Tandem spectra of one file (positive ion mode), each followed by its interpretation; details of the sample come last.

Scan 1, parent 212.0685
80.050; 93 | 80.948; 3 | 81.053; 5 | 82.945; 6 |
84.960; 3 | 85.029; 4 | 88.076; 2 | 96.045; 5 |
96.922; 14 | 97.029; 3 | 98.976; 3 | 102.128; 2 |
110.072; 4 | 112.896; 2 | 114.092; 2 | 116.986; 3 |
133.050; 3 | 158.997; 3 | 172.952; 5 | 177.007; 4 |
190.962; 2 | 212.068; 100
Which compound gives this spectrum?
The ion is C8H15KNO3+. Another ion of the same compound would help confirm this. (p = 0.92). Elutes at 0.3 min.
Peaks:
80.050 = C5H6N+
85.029 = C4H5O2+
96.045 = C5H6NO+
212.068 = C8H15KNO3+ (precursor)

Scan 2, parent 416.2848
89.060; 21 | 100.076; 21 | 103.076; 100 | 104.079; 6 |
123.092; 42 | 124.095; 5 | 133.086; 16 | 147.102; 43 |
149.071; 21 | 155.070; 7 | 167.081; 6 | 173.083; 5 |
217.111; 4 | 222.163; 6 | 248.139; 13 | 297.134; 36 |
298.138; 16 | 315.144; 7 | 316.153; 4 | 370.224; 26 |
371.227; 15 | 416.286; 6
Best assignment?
The ion is C18H42NO9+. (p = 0.98). Elutes at 2.9 min.
Peaks:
89.060 = C4H9O2+
103.076 = C5H11O2+
147.102 = C7H15O3+
371.227 = C16H35O9+ loss of C2H7N
416.286 = C18H42NO9+ (precursor)

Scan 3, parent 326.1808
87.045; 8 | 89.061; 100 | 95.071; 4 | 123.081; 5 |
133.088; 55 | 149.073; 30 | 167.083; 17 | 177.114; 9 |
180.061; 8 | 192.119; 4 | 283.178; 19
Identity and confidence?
The ion is C13H28NO8+. (p = 0.95). Elutes at 1.8 min.
Peaks:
87.045 = C4H7O2+
89.061 = C4H9O2+
123.081 = C8H11O+
177.114 = C8H17O4+
283.178 = C12H27O7+ loss of HNCO

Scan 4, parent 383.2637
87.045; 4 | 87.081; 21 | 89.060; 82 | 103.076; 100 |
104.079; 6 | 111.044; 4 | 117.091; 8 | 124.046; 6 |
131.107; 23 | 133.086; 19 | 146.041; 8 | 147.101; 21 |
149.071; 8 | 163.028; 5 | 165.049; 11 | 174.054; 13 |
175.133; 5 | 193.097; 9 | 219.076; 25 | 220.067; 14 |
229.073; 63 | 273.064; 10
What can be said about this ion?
Ion C18H39O8+, likely [M+H]+ of C18H38O8; structure open. (p = 0.97). Elutes at 3.5 min.
Chance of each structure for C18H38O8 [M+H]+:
CCCOCCOCCOCCOCCOCCOCCOCCOC: 51%
COCCOCCOCCOCCOCCOCCOCCOC(C)C: 13%
not listed: 36%
Peaks:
87.045 = C4H7O2+
87.081 = C5H11O+
89.060 = C4H9O2+
103.076 = C5H11O2+
111.044 = C6H7O2+
117.091 = C6H13O2+
131.107 = C7H15O2+
147.101 = C7H15O3+
175.133 = C9H19O3+

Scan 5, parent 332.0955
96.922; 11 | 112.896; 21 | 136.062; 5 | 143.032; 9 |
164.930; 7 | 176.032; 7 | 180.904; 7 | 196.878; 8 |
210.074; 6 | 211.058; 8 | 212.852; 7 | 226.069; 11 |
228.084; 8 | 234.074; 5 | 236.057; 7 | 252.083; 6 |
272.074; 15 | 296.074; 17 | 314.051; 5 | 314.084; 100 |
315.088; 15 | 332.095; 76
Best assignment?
Tentative: N-acetylneuraminate (C11H19NO9, [M+Na]+), CC(O)=NC1C(O)CC(O)(C(=O)O)OC1C(O)C(O)CO, or a close isomer. Elutes at 0.3 min.
Peaks:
143.032 = C4H8NaO4+
210.074 = C8H13NNaO4+
211.058 = C8H12NaO5+
226.069 = C8H13NNaO5+
228.084 = C8H15NNaO5+
236.057 = C11H10NO5+ loss of H9NaO4
252.083 = C10H15NNaO5+ loss of CH4O4
272.074 = C9H15NNaO7+ loss of C2H4O2
314.084 = C11H17NNaO8+ loss of H2O
332.095 = C11H19NNaO9+ (precursor)

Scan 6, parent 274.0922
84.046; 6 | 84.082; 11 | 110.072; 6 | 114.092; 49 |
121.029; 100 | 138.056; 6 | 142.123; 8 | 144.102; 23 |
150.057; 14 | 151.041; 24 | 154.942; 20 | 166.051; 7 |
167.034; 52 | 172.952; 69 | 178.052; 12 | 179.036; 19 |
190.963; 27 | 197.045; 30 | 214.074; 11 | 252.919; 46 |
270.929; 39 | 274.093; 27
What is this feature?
The ion is C11H16NO7+. (p = 0.98). Elutes at 0.4 min.
Chance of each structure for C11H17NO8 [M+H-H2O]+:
5-N-Acetyl-2-deoxy-2,3-didehydro-neuraminic acid, CC(=O)NC1C(O)C=C(C(=O)O)OC1C(O)C(O)CO: 30%
not listed: 70%
Peaks:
84.046 = C4H6NO+
84.082 = C5H10N+
114.092 = C6H12NO+
121.029 = C7H5O2+
138.056 = C7H8NO2+
142.123 = C8H16NO+
144.102 = C7H14NO2+
150.057 = C8H8NO2+
151.041 = C8H7O3+
166.051 = C8H8NO3+
167.034 = C8H7O4+
178.052 = C9H8NO3+ loss of C2H8O4
179.036 = C9H7O4+ loss of C2H9NO3
197.045 = C9H9O5+ loss of C2H7NO2
214.074 = C9H12NO5+ loss of C2H4O2
274.093 = C11H16NO7+ (precursor)

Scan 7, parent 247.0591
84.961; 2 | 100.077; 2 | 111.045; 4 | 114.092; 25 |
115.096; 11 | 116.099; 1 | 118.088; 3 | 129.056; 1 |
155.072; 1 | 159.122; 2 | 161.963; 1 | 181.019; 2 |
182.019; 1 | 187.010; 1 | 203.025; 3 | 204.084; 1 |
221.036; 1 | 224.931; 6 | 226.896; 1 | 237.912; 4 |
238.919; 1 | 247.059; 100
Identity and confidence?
No annotation. Elutes at 0.9 min.

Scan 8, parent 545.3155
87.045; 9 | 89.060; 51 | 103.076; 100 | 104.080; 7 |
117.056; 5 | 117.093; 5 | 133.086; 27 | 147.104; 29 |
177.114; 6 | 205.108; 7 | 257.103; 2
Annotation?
The ion is C24H49O13+. Likely class: Carboxylic acids and derivatives. (p = 0.98). Elutes at 3.1 min.
Peaks:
87.045 = C4H7O2+
89.060 = C4H9O2+
103.076 = C5H11O2+
117.056 = C5H9O3+
117.093 = C6H13O2+
147.104 = C7H15O3+
177.114 = C8H17O4+
205.108 = C9H17O5+

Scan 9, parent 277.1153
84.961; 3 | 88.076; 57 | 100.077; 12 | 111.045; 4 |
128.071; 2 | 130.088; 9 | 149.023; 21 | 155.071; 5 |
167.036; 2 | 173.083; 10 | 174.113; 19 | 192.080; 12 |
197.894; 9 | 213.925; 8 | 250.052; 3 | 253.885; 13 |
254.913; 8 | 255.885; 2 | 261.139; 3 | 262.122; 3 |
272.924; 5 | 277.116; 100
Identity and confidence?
Ion C12H18N2NaO4+, likely [M+Na]+ of C12H18N2O4; structure open. Likely class: Benzene and substituted derivatives. Another ion of the same compound would help confirm this. (p = 0.91). Elutes at 1.1 min.
Peaks:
88.076 = C4H10NO+
100.077 = C5H10NO+
111.045 = C6H7O2+
130.088 = C6H12NO2+
149.023 = C8H5O3+
174.113 = C8H16NO3+
277.116 = C12H18N2NaO4+ (precursor)

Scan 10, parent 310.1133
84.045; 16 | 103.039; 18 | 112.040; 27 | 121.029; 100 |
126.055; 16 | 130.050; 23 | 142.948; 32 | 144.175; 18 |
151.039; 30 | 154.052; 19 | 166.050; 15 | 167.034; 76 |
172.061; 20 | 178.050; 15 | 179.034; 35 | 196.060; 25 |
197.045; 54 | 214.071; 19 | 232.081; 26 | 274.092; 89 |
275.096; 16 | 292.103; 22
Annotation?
[M+H]+, C11H19NO9, CC(O)=NC1C(O)CC(O)(C(=O)O)OC1C(O)C(O)CO, N-acetylneuraminate [level 2] Could also be Aceneuramic acid (CC(=O)NC(C(O)CC(=O)C(=O)O)C(O)C(O)C(O)CO). Elutes at 0.4 min.
Peaks:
84.045 = C4H6NO+
103.039 = C4H7O3+
112.040 = C5H6NO2+
121.029 = C7H5O2+
126.055 = C6H8NO2+
130.050 = C5H8NO3+
151.039 = C8H7O3+
154.052 = C7H8NO3+
166.050 = C8H8NO3+
167.034 = C8H7O4+
172.061 = C7H10NO4+
178.050 = C9H8NO3+
179.034 = C9H7O4+
196.060 = C9H10NO4+
197.045 = C9H9O5+
214.071 = C9H12NO5+ loss of C2H8O4
232.081 = C9H14NO6+ loss of C2H6O3
274.092 = C11H16NO7+ loss of 2 H2O
292.103 = C11H18NO8+ loss of H2O

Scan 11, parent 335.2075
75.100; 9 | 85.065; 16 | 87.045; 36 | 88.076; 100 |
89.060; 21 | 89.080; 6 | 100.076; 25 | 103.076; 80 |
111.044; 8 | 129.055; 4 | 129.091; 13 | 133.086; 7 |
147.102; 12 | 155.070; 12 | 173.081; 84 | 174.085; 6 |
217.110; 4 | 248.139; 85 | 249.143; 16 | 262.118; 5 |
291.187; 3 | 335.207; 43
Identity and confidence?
Ion C17H27N4O3+, likely [M+H]+ of C17H26N4O3; structure open. Likely class: Benzene and substituted derivatives. (p = 0.90). Elutes at 3.1 min.
Peaks:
85.065 = C5H9O+
87.045 = C4H7O2+
88.076 = C4H10NO+
100.076 = C5H10NO+
103.076 = C5H11O2+
111.044 = C6H7O2+
129.055 = C6H9O3+
129.091 = C7H13O2+
147.102 = C7H15O3+
248.139 = C13H18N3O2+ loss of C4H9NO
262.118 = C13H16N3O3+ loss of C4H11N
335.207 = C17H27N4O3+ (precursor)

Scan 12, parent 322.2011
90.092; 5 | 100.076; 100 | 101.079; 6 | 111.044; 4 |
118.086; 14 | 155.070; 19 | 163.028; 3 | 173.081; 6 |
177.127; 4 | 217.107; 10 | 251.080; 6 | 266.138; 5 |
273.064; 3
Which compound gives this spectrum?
Ion C18H28NO4+, likely [M+H]+ of C18H27NO4; structure open. (p = 0.96). Elutes at 4.8 min.
Peaks:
90.092 = C4H12NO+
100.076 = C5H10NO+
111.044 = C6H7O2+
118.086 = C5H12NO2+
266.138 = C14H20NO4+ loss of C4H8

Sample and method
Sample origin: Homo sapiens
MS platform: Q Exactive
Preparation in this study: Swab extracts analysed by C18 reversed-phase UHPLC on a Q Exactive, positive polarity, data-dependent MS/MS.
Study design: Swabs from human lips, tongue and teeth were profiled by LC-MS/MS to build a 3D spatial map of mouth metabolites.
Method: C18 RP-UHPLC, Q Exactive, positive mode
Material: mouth swab
Dataset: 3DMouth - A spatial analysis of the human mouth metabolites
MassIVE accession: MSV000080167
